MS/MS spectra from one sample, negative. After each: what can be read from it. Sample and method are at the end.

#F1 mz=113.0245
40.0193:2
41.0031:1
41.9985:16
44.9982:100 (CHO2- (C4H4O lost))
55.0190:2
57.0346:9 (C3H5O- (C2O2 lost))
68.9958:93
69.0347:8 (C4H5O- (CO2 lost))
83.0137:2
84.0218:3
84.9909:2
85.0044:2
85.0295:34 (C4H5O2- (CO lost))
95.0136:1
113.0246:21 (C5H5O3- precursor)
Assignment: Ion formula C5H5O3-; adduct and structure open. (p = 0.97). Eluted at 4.9 min. CE 30.

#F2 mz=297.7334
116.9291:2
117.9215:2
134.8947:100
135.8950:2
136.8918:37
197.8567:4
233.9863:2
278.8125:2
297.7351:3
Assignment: No annotation. Eluted at 5.2 min. CE 30.

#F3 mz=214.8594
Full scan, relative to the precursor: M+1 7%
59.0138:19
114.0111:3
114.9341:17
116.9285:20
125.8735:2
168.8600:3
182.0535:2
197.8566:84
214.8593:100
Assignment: Unknown. Eluted at 5.1 min. CE 30.

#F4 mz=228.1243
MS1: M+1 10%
70.8864:2
116.9286:11
126.0210:2
130.0873:39 (C6H12NO2- (C5H6O2 lost))
137.8999:2
156.1396:7 (C9H18NO- (C2O3 lost))
184.1344:100 (C10H18NO2- (CO2 lost))
209.9497:2
211.1332:2
Assignment: Ion C11H18NO4-, likely [M-H]- of C11H19NO4; structure open. (p = 0.98). Eluted at 4.7 min. CE 30.

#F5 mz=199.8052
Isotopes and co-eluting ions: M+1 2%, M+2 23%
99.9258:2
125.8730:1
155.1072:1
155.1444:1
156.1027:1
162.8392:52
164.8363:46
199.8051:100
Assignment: Unassigned. Eluted at 4.7 min. CE 30.

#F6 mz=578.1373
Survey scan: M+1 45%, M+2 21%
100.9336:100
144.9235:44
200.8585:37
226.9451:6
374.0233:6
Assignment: Unassigned. Eluted at 4.7 min. CE 30.

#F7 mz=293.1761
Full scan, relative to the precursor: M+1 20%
71.0139:8 (C3H3O2-)
132.9010:1
134.8952:2
199.8519:1
220.1470:30 (C14H20O2-•)
221.1548:97 (C14H21O2- (C3H4O2 lost))
222.1583:3
236.0828:2
236.1055:100 (C13H16O4-•)
237.1090:4
293.1768:4 (C17H25O4- precursor)
Assignment: Formula C15H22O2 ([M+CH3COO]-), rings plus double bonds: 5. No structure assigned. Eluted at 5.0 min. CE 30.

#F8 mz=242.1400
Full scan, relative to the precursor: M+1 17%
59.0136:2
82.0662:2
86.0652:2
128.0006:2
130.0873:8 (C6H12NO2- (C6H8O2 lost))
134.8950:9
170.1553:14 (C10H20NO- (C2O3 lost))
198.1500:100 (C11H20NO2- (CO2 lost))
198.1741:1
198.8638:2
206.8238:8
225.1501:4
Assignment: Ion C12H20NO4-, likely [M-H]- of C12H21NO4; structure open. (p = 0.96). Eluted at 4.9 min. CE 30.

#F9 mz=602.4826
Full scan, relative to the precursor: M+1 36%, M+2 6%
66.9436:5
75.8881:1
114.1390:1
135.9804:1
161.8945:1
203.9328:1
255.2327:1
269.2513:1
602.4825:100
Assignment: No confident match or formula. Eluted at 5.0 min. CE 30.

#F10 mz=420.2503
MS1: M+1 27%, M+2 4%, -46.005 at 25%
199.8515:1
374.2447:100 (C21H32N3O3- (CH2O2 lost))
375.2481:3
Assignment: Ion formula C22H34N3O5-; adduct and structure open. (p = 0.98). Eluted at 5.2 min. CE 30.

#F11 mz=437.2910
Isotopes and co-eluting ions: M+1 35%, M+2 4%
152.9956:4
391.2854:100 (C24H39O4- (CH2O2 lost))
392.2890:3
Assignment: Ion formula C25H41O6-; adduct and structure open. (p = 1.00). Eluted at 5.0 min. CE 30.

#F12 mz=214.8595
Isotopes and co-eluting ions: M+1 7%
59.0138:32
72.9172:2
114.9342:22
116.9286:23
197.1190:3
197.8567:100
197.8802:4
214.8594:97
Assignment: Not annotated. Eluted at 5.0 min. CE 30.

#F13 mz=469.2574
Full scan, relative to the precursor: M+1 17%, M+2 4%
116.9285:3
152.9959:10 (C3H6O5P-)
171.0067:1
227.0322:3
241.2174:100 (C15H29O2-)
242.2204:2
245.0448:2
255.2334:5
274.7893:2
469.2561:6 (C21H42O9P- precursor)
Assignment: lysophosphatidylglycerol; LPG 15:0; C21H43O9P; [M-H]-. Eluted at 5.0 min. CE 30.

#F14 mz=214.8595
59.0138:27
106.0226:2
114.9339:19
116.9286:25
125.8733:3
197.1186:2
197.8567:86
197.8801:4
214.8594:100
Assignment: No annotation. Eluted at 5.0 min. CE 30.

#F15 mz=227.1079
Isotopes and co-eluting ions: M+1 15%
107.0502:100 (C7H7O- (C8H8O lost))
108.0536:1
183.1752:1
227.1077:52 (C15H15O2- precursor)
Assignment: Ion C15H15O2-, likely [M-H]- of C15H16O2; structure open. Class: Benzene and substituted derivatives. (p = 0.99). Eluted at 5.2 min. CE 30.
Possible structures for C15H16O2 [M-H]- (probability): 2-[(2-hydroxy-5-methylphenyl)methyl]-4-methylphenol, Cc1ccc(O)c(Cc2cc(C)ccc2O)c1 15%; 4-[(4-hydroxy-3-methylphenyl)methyl]-2-methylphenol, Cc1cc(Cc2ccc(O)c(C)c2)ccc1O 4%; something else 81%

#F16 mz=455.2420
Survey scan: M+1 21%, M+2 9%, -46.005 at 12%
152.9962:8 (C3H6O5P-)
227.0333:2
227.1771:2
227.2018:100 (C14H27O2-)
228.2037:2
241.2167:2
289.0442:2
407.2798:2
408.2828:10
409.2868:13
413.3363:2
455.2443:4 (C20H40O9P- precursor)
Assignment: Level 3: LPG 14:0 | C20H41O9P | [M-H]-. Eluted at 4.8 min. CE 30.

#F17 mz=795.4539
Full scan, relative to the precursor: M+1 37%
85.0295:1 (C4H5O2-)
89.0244:1 (C3H5O3-)
99.0089:1 (C4H3O3-)
101.0245:2 (C4H5O3-)
113.0246:2 (C5H5O3-)
119.0351:1 (C4H7O4-)
139.0038:1
157.0144:1 (C6H5O5-)
161.0458:1 (C6H9O5-)
179.0566:1 (C6H11O6-)
615.3908:2 (C36H55O8- (C6H12O6 lost))
795.4535:100 (C42H67O14- precursor)
Assignment: Ion formula C42H67O14-; adduct and structure open. (p = 1.00). Eluted at 4.7 min. CE 30.

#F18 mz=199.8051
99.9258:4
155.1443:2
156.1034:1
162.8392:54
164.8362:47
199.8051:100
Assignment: Unassigned. Eluted at 4.9 min. CE 30.

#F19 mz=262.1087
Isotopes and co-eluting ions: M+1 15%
77.0400:6 (C6H5- (C8H11NO4 lost))
82.0665:2
91.0553:33 (C7H7- (C7H9NO4 lost))
99.9261:3
114.0567:7 (C5H8NO2- (C9H8O2 lost))
114.0924:20 (C6H12NO- (C8H4O3 lost))
126.0922:12 (C7H12NO- (C7H4O3 lost))
147.0453:17 (C9H7O2- (C5H9NO2 lost))
160.8425:3
164.0718:100 (C9H10NO2- (C5H6O2 lost))
164.8012:2
173.8720:7
174.8657:3
176.2041:2
190.1237:28 (C12H16NO- (C2O3 lost))
218.1187:36 (C13H16NO2- (CO2 lost))
219.1239:2
223.8386:3
Assignment: Ion C14H16NO4-, likely [M-H]- of C14H17NO4; structure open. Class: Carboxylic acids and derivatives. (p = 0.99). Eluted at 4.7 min. CE 30.
Possible structures for C14H17NO4 [M-H]- (probability): 2-(2-oxopentanoylamino)-3-phenylpropanoic acid, CCCC(=O)C(=O)NC(Cc1ccccc1)C(=O)O 14%; CC(C)C(=O)C(=O)NC(Cc1ccccc1)C(=O)O (in silico) 6%; something else 80%

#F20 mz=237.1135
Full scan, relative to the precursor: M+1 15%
61.8951:2
72.9932:16 (C2HO3- (C11H16O lost))
79.8941:2
79.9299:3
85.9503:3
98.8784:3
116.9289:6
134.8949:5
136.8918:28
175.1138:3
190.8298:3
191.0862:5
191.1079:100 (C12H15O2- (CH2O2 lost))
193.1237:19 (C12H17O2- (CO2 lost))
199.8513:32
200.8518:9
201.8505:6
219.1026:49 (C13H15O3- (H2O lost))
237.1134:70 (C13H17O4- precursor)
Assignment: Ion formula C13H17O4-; adduct and structure open. (p = 1.00). Eluted at 4.9 min. CE 30.

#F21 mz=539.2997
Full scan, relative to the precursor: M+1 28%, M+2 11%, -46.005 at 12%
69.0282:1
73.0295:15 (C3H5O2-)
87.0454:3
152.9959:4 (C3H6O5P-)
208.8272:1
209.0231:3
231.1343:1
241.2171:19 (C15H29O2-)
255.2331:100 (C16H31O2-)
256.2355:2
271.9456:1
338.7622:4
539.2955:1 (C25H48O10P- precursor)
Assignment: Ion formula C25H48O10P-; adduct and structure open. Class: Glycerophospholipids. (p = 0.98). Eluted at 5.1 min. CE 30.

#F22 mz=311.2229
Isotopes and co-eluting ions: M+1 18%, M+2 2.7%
57.0344:1
87.0452:12 (C4H7O2-)
125.0972:1
171.1030:2 (C9H15O3- (C9H16O lost))
181.1236:1
185.1179:1
199.8509:1
201.1133:9 (C10H17O4- (C8H14 lost))
211.1341:1
223.1704:45 (C14H23O2- (C4H8O2 lost))
224.1737:1
235.1705:6 (C15H23O2- (C3H8O2 lost))
253.1804:2 (C15H25O3- (C3H6O lost))
275.2017:8 (C18H27O2- (2 H2O lost))
293.2124:24 (C18H29O3- (H2O lost))
309.2067:1
311.2227:100 (C18H31O4- precursor)
Assignment: Ion formula C18H31O4-; adduct and structure open. (p = 1.00). Eluted at 5.1 min. CE 30.

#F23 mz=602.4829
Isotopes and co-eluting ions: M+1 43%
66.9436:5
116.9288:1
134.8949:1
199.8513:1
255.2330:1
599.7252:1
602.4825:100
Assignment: Not annotated. Eluted at 5.1 min. CE 30.

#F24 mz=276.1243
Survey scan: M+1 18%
72.1066:6
91.0556:27 (C7H7- (C8H11NO4 lost))
123.0352:5
128.0717:38 (C6H10NO2- (C9H8O2 lost))
132.9003:5
134.8950:11
164.0719:18 (C9H10NO2- (C6H8O2 lost))
199.8511:8
204.1401:5 (C13H18NO- (C2O3 lost))
208.8253:18
232.1347:100 (C14H18NO2- (CO2 lost))
239.7995:21
Assignment: Ion C15H18NO4-, likely [M-H]- of C15H19NO4; structure open. (p = 0.99). Eluted at 4.9 min. CE 30.
Possible structures for C15H19NO4 [M-H]- (probability): CC(C)CC(=O)C(=O)NC(Cc1ccccc1)C(=O)O (in silico) 14%; CCC(C)C(=O)C(=O)NC(Cc1ccccc1)C(=O)O (in silico) 4%; something else 82%

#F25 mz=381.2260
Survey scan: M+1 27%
120.0696:1
221.1166:3
295.2293:1
312.7662:1
313.2385:100 (C18H33O4- (CHNaO2 lost))
314.2418:2
317.2098:4
333.2066:4
335.2202:9 (C18H32NaO4- (CH2O2 lost))
381.2273:2 (C19H34NaO6- precursor)
Assignment: Ion formula C19H34NaO6-; adduct and structure open. This ion alone may not settle the call. (p = 0.93). Eluted at 5.0 min. CE 30.

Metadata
Source: Lacticaseibacillus casei
Mass spectrometer: Thermo Orbitrap Exploris 120
Preparation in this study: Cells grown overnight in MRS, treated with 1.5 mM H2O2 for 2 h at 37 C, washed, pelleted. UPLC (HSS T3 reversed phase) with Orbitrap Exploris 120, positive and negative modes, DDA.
Dose: 1.5 mM
Genotype: evolved strain
Treatment: hydrogen peroxide oxidative stress
Method: negative ion mode, reversed phase
Medium: MRS
Material: bacterial cells
Time: 2 hours
Title: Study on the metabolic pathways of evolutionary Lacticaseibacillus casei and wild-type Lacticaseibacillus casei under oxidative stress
